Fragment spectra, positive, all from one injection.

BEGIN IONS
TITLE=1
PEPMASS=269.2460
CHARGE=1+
109.101 100 C8H13+
123.116 92 C9H15+
137.132 58 C10H17+
191.179 55 C14H23+ loss of C3H10O2
149.132 41
127.111 37 C8H15O+
111.116 36 C8H15+
163.148 35
69.069 32 C5H9+
233.225 31 C17H29+ loss of 2 H2O
95.085 27 C7H11+
135.116 25 C10H15+
151.148 24 C11H19+
83.085 24 C6H11+
177.163 21
97.101 21 C7H13+
121.101 19 C9H13+
193.194 14 C14H25+ loss of C3H8O2
END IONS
Ion C17H33O2+, likely [M+H]+ of C17H32O2; structure open. (p = 0.85). Retention time: 18.7 min.
Chance of each structure for C17H32O2 [M+H]+: CC(O)CC1C(C)(O)CCC2C(C)(C)CCCC21C (16%); not listed (84%)

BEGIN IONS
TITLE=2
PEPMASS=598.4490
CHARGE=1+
157.122 100 C9H17O2+
57.033 54 C3H5O+
99.080 52 C6H11O+
115.075 46 C6H11O2+
59.049 20 C3H7O+
117.090 19 C6H13O2+
235.097 10 C13H15O4+
97.065 10 C6H9O+
81.070 9 C6H9+
87.044 8 C4H7O2+
193.049 7 C10H9O4+
95.049 7 C6H7O+
69.045 7
322.175 6
391.139 6
455.291 5
107.086 5 C8H11+
567.117 5
END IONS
Ion C30H64NO10+, likely [M+NH4]+ of C30H60O10; structure open. Class: Organooxygen compounds. (p = 0.90). Retention time: 18.6 min.
Chance of each structure for C30H60O10 [M+NH4]+: C=CCOCC(C)OCC(C)OCC(C)OCC(C)OCC(C)OCC(C)OCC(C)OCC(C)OCC(C)O (in silico) (18%); C=CCOC(C)COC(C)COC(C)COC(C)COC(C)COC(C)COC(C)COC(C)COC(C)CO (in silico) (5%); not listed (77%)

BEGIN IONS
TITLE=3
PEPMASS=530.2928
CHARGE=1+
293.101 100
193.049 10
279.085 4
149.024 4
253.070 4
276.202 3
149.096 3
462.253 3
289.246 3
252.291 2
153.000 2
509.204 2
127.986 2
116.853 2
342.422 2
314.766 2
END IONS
No annotation. Retention time: 18.6 min.

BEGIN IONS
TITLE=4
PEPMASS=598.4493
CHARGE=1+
157.122 100 C9H17O2+
57.033 39 C3H5O+
99.080 37 C6H11O+
115.075 35 C6H11O2+
59.049 13 C3H7O+
117.091 13 C6H13O2+
81.070 12 C6H9+
193.050 8 C10H9O4+
175.134 7
135.117 7 C10H15+
131.070 7 C6H11O3+
97.065 6 C6H9O+
207.066 6
159.116 6 C12H15+
352.185 6
101.096 5 C6H13O+
139.965 5
384.899 5
END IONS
Ion C30H64NO10+, likely [M+NH4]+ of C30H60O10; structure open. (p = 0.90). Retention time: 18.7 min.
Chance of each structure for C30H60O10 [M+NH4]+: C=CCOCC(C)OCC(C)OCC(C)OCC(C)OCC(C)OCC(C)OCC(C)OCC(C)OCC(C)O (in silico) (18%); C=CCOC(C)COC(C)COC(C)COC(C)COC(C)COC(C)COC(C)COC(C)COC(C)CO (in silico) (5%); not listed (77%)

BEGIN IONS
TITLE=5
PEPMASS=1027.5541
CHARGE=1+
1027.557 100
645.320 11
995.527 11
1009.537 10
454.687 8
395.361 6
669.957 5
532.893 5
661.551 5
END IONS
No annotation. Retention time: 18.7 min.

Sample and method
Source given for the study: environmental samples
Mass spectrometer: LTQ Orbitrap Elite
Extract: solid phase extraction, PPL 200 mg
Material: bulk seawater dissolved organic matter
Study: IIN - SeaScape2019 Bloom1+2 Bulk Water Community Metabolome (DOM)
